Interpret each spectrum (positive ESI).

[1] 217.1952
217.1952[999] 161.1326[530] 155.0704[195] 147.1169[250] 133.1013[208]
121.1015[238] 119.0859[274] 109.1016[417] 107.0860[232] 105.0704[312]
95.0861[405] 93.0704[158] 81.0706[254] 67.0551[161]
Composition C16H25+; not identified further. Estimated probability 1.00. CE 27.5.

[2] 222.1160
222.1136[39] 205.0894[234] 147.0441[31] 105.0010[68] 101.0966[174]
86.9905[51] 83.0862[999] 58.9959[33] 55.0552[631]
Composition C9H20NO3S+; not identified further. Estimated probability 0.99. CE 27.5.

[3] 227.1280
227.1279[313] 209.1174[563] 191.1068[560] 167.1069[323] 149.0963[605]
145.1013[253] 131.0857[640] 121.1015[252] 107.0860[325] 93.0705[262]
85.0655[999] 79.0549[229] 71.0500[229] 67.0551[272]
Tentative: 12-hydroxyjasmonic acid (C12H18O4, [M+H]+), O=C(O)CC1CCC(=O)C1CC=CCCO, or a close isomer. Belongs to Fatty Acyls. CE 27.5.

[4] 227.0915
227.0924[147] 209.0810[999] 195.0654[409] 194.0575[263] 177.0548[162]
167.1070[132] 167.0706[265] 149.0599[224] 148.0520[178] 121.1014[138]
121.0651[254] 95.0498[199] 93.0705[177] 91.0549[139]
C11H15O5+; most likely C11H14O5 as [M+H]+. No structure assigned. Estimated probability 0.93. CE 27.5.

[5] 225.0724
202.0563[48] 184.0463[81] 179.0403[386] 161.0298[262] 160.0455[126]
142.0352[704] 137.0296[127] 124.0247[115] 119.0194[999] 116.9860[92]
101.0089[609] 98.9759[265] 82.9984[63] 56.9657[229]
Unknown. CE 27.5.

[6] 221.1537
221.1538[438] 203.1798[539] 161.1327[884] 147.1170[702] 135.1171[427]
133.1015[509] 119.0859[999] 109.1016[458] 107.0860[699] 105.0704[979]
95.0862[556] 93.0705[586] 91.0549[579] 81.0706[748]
Composition C14H21O2+; not identified further. Estimated probability 1.00. CE 27.5.

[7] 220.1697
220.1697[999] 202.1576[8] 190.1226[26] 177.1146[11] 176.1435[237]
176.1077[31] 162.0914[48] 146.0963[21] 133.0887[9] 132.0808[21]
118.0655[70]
C14H22NO+; most likely C14H21NO as [M+H]+. No structure assigned. Estimated probability 0.98. CE 27.5.
Candidates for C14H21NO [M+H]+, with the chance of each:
4-(4-butylphenyl)morpholine, CCCCc1ccc(N2CCOCC2)cc1 0.14
4-[4-(2-methylpropyl)phenyl]morpholine, CC(C)Cc1ccc(N2CCOCC2)cc1 0.05
4-[3-(2-methylpropyl)phenyl]morpholine, CC(C)Cc1cccc(N2CCOCC2)c1 0.04
something else 0.77

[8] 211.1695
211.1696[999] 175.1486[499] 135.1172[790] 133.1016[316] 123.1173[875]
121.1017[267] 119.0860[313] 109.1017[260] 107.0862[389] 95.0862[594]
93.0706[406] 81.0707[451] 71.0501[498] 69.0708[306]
C13H23O2+; most likely C13H22O2 as [M+H]+. No structure assigned. Estimated probability 0.97. CE 27.5.

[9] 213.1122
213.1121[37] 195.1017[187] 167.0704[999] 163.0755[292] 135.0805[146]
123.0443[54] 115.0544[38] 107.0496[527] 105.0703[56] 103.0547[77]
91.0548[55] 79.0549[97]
Composition C11H17O4+; not identified further. Likely class: Phenols. Estimated probability 1.00. CE 27.5.

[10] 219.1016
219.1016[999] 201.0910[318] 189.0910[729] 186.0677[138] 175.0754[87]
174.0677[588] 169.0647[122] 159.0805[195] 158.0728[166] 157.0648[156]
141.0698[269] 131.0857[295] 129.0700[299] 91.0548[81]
Composition C13H15O3+; not identified further. Estimated probability 1.00. CE 27.5.

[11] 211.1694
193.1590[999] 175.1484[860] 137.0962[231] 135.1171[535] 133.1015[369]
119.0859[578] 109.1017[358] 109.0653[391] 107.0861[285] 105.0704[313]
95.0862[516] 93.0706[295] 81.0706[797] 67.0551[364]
C13H23O2+; most likely C13H22O2 as [M+H]+. No structure assigned. Estimated probability 0.90. CE 27.5.

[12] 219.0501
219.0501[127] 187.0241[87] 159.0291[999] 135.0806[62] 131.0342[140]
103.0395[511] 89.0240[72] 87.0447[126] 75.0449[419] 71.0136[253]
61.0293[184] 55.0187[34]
C8H11O7+; most likely C8H10O7 as [M+H]+. No structure assigned. Estimated probability 0.91. CE 27.5.

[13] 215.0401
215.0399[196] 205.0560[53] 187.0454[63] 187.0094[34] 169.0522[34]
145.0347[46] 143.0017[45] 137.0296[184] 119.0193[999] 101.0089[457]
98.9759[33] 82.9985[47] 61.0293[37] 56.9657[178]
Unassigned. CE 27.5.

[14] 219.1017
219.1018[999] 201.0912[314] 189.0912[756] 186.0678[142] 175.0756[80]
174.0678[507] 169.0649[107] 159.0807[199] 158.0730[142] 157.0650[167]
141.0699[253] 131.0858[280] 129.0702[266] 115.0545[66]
Composition C13H15O3+; not identified further. Estimated probability 1.00. CE 27.5.

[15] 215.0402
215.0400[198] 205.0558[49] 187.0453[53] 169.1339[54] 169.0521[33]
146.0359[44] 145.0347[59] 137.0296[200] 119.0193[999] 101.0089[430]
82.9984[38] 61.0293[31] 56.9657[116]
Unassigned. CE 27.5.

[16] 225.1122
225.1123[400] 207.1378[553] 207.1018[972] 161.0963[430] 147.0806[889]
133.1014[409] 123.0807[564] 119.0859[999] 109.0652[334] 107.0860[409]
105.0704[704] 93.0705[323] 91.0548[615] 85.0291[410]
C12H17O4+; most likely C12H16O4 as [M+H]+. No structure assigned. Estimated probability 0.84. CE 27.5.

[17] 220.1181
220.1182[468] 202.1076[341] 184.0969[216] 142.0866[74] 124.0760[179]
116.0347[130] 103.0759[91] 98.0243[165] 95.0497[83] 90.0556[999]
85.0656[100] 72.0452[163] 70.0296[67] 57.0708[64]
[M+H]+, C9H17NO5, C(=O)(O)CCNC(=O)C(O)C(C)(C)CO, pantothenic acid [level 2]. Class: Organic oxygen compounds > Organooxygen compounds. CE 27.5.

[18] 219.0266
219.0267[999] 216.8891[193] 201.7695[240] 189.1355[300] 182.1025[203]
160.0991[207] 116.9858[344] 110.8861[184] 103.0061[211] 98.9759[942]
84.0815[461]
No confident match or formula. CE 27.5.

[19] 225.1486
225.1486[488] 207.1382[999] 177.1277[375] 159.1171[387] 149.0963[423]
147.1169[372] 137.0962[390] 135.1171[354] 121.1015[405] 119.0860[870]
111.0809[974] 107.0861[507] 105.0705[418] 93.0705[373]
Composition C13H21O3+; not identified further. Estimated probability 1.00. CE 27.5.

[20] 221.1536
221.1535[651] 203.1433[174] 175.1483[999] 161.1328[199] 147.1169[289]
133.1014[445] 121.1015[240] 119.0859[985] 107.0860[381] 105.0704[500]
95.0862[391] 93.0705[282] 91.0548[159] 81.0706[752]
Composition C14H21O2+; not identified further. Estimated probability 1.00. CE 27.5.
Candidates, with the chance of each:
1-oxacyclopentadeca-7,10,13-trien-2-one, O=C1CCCCC=CCC=CCC=CCO1 as [M+H]+ 0.06
1a,1b-dihomo-jasmonic acid, CCC=CCC1C(=O)CCC1CCCC(=O)O as [M+H-H2O]+ 0.06
C=C1CCC=C(C)CCC2CC(=O)OCC12 as [M+H]+ 0.03
something else 0.85

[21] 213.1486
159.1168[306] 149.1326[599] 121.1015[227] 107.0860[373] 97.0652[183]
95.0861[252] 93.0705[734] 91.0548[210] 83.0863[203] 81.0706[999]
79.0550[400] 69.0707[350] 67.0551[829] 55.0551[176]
Composition C12H21O3+; not identified further. Estimated probability 1.00. CE 27.5.
Candidates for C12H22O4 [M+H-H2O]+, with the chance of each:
Dodecanedioic acid, O=C(O)CCCCCCCCCCC(=O)O 0.13
something else 0.87

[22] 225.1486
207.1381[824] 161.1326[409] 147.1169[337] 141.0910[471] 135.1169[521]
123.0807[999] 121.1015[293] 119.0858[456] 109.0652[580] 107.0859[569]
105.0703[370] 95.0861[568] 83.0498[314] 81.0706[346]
C13H21O3+; most likely C13H20O3 as [M+H]+. No structure assigned. Estimated probability 0.89. CE 27.5.

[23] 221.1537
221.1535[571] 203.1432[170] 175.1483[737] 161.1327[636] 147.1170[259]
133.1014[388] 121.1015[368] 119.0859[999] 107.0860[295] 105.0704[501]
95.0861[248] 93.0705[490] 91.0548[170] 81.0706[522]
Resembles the [M+H-H2O]+ spectrum of Walleminone (C=C1CC(O)C(O)C(C)C(=O)CC2C1CC2(C)C, m/z 235.1693); the precursor differs by -CH2. 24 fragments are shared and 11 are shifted. That gives C14H21O2+. The formula is firmer than the structure. CE 27.5.

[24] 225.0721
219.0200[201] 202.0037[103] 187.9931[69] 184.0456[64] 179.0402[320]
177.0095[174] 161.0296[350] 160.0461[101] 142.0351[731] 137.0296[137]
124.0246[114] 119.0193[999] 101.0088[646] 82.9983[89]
Unassigned. CE 27.5.

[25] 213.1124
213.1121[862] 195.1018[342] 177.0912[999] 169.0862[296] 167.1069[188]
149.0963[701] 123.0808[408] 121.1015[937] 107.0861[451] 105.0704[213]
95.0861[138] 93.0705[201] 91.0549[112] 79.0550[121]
C11H17O4+; most likely C11H16O4 as [M+H]+. No structure assigned. Estimated probability 0.86. CE 27.5.

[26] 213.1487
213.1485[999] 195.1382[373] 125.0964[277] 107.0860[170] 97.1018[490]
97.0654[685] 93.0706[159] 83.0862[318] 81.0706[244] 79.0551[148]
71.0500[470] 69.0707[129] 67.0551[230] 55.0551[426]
Composition C12H21O3+; not identified further. Estimated probability 1.00. CE 27.5.

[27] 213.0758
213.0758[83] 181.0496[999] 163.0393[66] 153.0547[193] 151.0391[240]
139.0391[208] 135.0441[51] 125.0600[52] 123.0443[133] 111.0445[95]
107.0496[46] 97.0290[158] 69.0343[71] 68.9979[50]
C10H13O5+; most likely C10H12O5 as [M+H]+. No structure assigned. Estimated probability 0.80. CE 27.5.

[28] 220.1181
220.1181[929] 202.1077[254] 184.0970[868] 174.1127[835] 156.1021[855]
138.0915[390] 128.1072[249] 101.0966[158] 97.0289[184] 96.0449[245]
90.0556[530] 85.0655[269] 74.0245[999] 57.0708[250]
C9H18NO5+; most likely C9H17NO5 as [M+H]+. No structure assigned. Likely class: Carboxylic acids and derivatives. Estimated probability 0.99. CE 27.5.
Candidates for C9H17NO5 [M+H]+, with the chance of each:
4-amino-2-hydroxy-2-(2-methylpropyl)pentanedioic acid, CC(C)CC(O)(CC(N)C(=O)O)C(=O)O 0.39
2-amino-3,4,5-trihydroxynon-7-enoic acid, CC=CCC(O)C(O)C(O)C(N)C(=O)O 0.04
something else 0.57

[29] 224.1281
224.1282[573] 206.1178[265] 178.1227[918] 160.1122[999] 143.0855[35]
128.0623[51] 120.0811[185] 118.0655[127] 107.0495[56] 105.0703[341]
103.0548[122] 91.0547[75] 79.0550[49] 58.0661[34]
Composition C12H18NO3+; not identified further. Likely class: Carboxylic acids and derivatives. Estimated probability 1.00. CE 27.5.

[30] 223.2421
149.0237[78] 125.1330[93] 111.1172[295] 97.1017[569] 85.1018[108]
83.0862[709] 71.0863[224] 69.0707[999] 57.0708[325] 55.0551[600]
Composition C16H31+; not identified further. Estimated probability 1.00. CE 27.5.

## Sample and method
Study organism: Biancaea decapetala
MS platform: Q Exactive
Study: Reference metabolome of Biancaea decapetala, several tissues, redundant spectra removed
